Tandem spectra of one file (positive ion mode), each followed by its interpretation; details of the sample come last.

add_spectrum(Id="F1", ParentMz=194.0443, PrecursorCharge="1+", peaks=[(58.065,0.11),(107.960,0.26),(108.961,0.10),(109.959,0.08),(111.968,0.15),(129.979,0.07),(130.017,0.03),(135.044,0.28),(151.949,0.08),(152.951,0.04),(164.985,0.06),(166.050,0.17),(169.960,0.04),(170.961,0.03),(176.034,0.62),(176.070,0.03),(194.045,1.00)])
The ion is C9H8NO4+. Another ion of the same compound would help confirm this. RT = 158 s.
Assigned peaks: m/z 135.044 C8H7O2+ loss of CHNO2 | m/z 166.050 C8H8NO3+ loss of CO | m/z 176.034 C9H6NO3+ loss of H2O | m/z 194.045 precursor

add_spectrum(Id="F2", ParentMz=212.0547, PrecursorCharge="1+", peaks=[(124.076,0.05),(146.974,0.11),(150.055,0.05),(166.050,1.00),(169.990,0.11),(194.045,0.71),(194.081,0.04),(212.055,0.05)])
Ion C9H10NO5+, likely [M+H]+ of C9H9NO5; structure open. RT = 158 s.
Assigned peaks: m/z 124.076 C7H10NO+ loss of C2O4 | m/z 150.055 C8H8NO2+ loss of CH2O3 | m/z 166.050 C8H8NO3+ loss of CH2O2 | m/z 194.045 C9H8NO4+ loss of H2O | m/z 212.055 precursor
Chance of each structure for C9H9NO5 [M+H]+: 0.22 DIMBOA, COc1ccc2c(c1)OC(O)C(=O)N2O | 0.03 Betalamic acid, O=CC=C1C=C(C(=O)O)NC(C(=O)O)C1 | 0.75 none of these

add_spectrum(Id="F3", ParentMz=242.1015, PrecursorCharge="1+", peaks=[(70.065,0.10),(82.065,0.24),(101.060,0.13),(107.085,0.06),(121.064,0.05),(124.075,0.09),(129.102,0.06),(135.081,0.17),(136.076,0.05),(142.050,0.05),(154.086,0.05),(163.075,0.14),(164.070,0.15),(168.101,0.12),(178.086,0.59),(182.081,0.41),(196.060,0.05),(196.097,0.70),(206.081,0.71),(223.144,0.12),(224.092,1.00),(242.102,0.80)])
Ion C11H16NO5+, likely [M+H]+ of C11H15NO5; structure open. RT = 158 s.
Assigned peaks: m/z 70.065 C4H8N+ loss of C7H8O5 | m/z 82.065 C5H8N+ loss of C6H8O5 | m/z 101.060 C5H9O2+ loss of C6H7NO3 | m/z 107.085 C8H11+ loss of C3H5NO5 | m/z 121.064 C8H9O+ loss of C3H7NO4 | m/z 124.075 C7H10NO+ loss of C4H6O4 | m/z 135.081 C9H11O+ loss of C2H5NO4 | m/z 136.076 C8H10NO+ loss of C3H6O4 | m/z 142.050 C6H8NO3+ loss of C5H8O2 | m/z 154.086 C8H12NO2+ loss of C3H4O3 | m/z 163.075 C10H11O2+ loss of CH5NO3 | m/z 164.070 C9H10NO2+ loss of C2H6O3 | m/z 168.101 C9H14NO2+ loss of C2H2O3 | m/z 178.086 C10H12NO2+ loss of CH2O2 + H2O | m/z 182.081 C9H12NO3+ loss of C2H4O2 | m/z 196.060 C9H10NO4+ loss of C2H6O | m/z 196.097 C10H14NO3+ loss of CH2O2 | m/z 206.081 C11H12NO3+ loss of 2 H2O | m/z 224.092 C11H14NO4+ loss of H2O | m/z 242.102 precursor

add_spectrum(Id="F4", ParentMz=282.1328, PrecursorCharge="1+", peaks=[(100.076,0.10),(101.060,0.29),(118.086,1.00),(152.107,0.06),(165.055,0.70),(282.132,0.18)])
Best ion formula, uncertain: C14H20NO5+. RT = 153 s.
Assigned peaks: m/z 100.076 C5H10NO+ loss of C9H10O4 | m/z 101.060 C5H9O2+ loss of C9H11NO3 | m/z 118.086 C5H12NO2+ loss of C9H8O3 | m/z 152.107 C9H14NO+ loss of C5H6O4 | m/z 165.055 C9H9O3+ loss of C5H11NO2 | m/z 282.132 precursor

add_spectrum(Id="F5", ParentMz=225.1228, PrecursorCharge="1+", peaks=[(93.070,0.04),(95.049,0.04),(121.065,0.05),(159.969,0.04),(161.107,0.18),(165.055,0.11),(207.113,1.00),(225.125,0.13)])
The ion is C11H17N2O3+. RT = 156 s.
Assigned peaks: m/z 93.070 C7H9+ loss of C4H8N2O3 | m/z 95.049 C6H7O+ loss of C5H10N2O2 | m/z 121.065 C8H9O+ loss of C3H8N2O2 | m/z 161.107 C10H13N2+ loss of CH2O2 + H2O | m/z 165.055 C9H9O3+ loss of C2H8N2 | m/z 207.113 C11H15N2O2+ loss of H2O | m/z 225.125 precursor

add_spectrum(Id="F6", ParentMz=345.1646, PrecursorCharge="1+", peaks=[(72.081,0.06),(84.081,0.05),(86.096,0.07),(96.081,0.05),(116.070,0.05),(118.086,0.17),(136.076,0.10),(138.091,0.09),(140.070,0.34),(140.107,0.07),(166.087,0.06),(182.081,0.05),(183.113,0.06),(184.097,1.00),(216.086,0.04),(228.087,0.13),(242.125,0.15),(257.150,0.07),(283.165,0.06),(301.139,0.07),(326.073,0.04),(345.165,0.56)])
Best ion formula, uncertain: C15H25N2O7+. RT = 150 s.
Assigned peaks: m/z 72.081 C4H10N+ | m/z 84.081 C5H10N+ | m/z 86.096 C5H12N+ | m/z 96.081 C6H10N+ | m/z 116.070 C5H10NO2+ | m/z 118.086 C5H12NO2+ | m/z 136.076 C8H10NO+ | m/z 138.091 C8H12NO+ | m/z 140.070 C7H10NO2+ | m/z 140.107 C8H14NO+ | m/z 166.087 C9H12NO2+ loss of C6H13NO5 | m/z 182.081 C9H12NO3+ loss of C6H13NO4 | m/z 183.113 C9H15N2O2+ loss of C6H10O5 | m/z 184.097 C9H14NO3+ loss of C6H11NO4 | m/z 216.086 C9H14NO5+ loss of C6H11NO2 | m/z 228.087 C10H14NO5+ loss of C5H11NO2 | m/z 242.125 C11H18N2O4+• | m/z 257.150 C12H21N2O4+ loss of C3H4O3 | m/z 283.165 C14H23N2O4+ loss of CH2O3 | m/z 301.139 C13H21N2O6+ loss of C2H4O | m/z 345.165 precursor

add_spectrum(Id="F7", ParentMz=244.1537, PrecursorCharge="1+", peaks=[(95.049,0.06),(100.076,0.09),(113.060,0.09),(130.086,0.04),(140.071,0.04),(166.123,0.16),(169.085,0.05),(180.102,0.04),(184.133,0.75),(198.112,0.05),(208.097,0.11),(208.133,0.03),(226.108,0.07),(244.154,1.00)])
Best ion formula, uncertain: C12H22NO4+. RT = 159 s.
Assigned peaks: m/z 95.049 C6H7O+ loss of C6H15NO3 | m/z 100.076 C5H10NO+ loss of C7H12O3 | m/z 113.060 C6H9O2+ loss of C6H13NO2 | m/z 130.086 C6H12NO2+ loss of C6H10O2 | m/z 140.071 C7H10NO2+ loss of C5H12O2 | m/z 166.123 C10H16NO+ loss of C2H6O3 | m/z 169.085 C9H13O3+ loss of C3H9NO | m/z 180.102 C10H14NO2+ loss of C2H8O2 | m/z 184.133 C10H18NO2+ loss of C2H4O2 | m/z 198.112 C10H16NO3+ loss of C2H6O | m/z 208.133 C12H18NO2+ loss of 2 H2O | m/z 244.154 precursor

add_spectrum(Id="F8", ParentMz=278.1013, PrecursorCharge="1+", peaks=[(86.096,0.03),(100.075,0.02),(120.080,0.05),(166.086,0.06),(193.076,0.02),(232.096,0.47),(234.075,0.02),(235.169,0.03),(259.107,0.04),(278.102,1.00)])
The ion is C14H16NO5+. RT = 160 s.
Assigned peaks: m/z 100.075 C5H10NO+ loss of C9H6O4 | m/z 120.080 C8H10N+ loss of C6H6O5 | m/z 166.086 C9H12NO2+ loss of C5H4O3 | m/z 232.096 C13H14NO3+ loss of CH2O2 | m/z 234.075 C12H12NO4+ loss of C2H4O | m/z 278.102 precursor

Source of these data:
Species: Ovis aries
Mass spectrometer: Q Exactive
Study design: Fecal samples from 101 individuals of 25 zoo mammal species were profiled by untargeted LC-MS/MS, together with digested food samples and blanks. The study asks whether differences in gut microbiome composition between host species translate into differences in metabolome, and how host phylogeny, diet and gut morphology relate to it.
Method: LC-MS/MS, Q Exactive, DDA
Material: feces
Extract: 50% methanol
Title: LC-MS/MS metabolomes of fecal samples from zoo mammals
Keywords: Feces
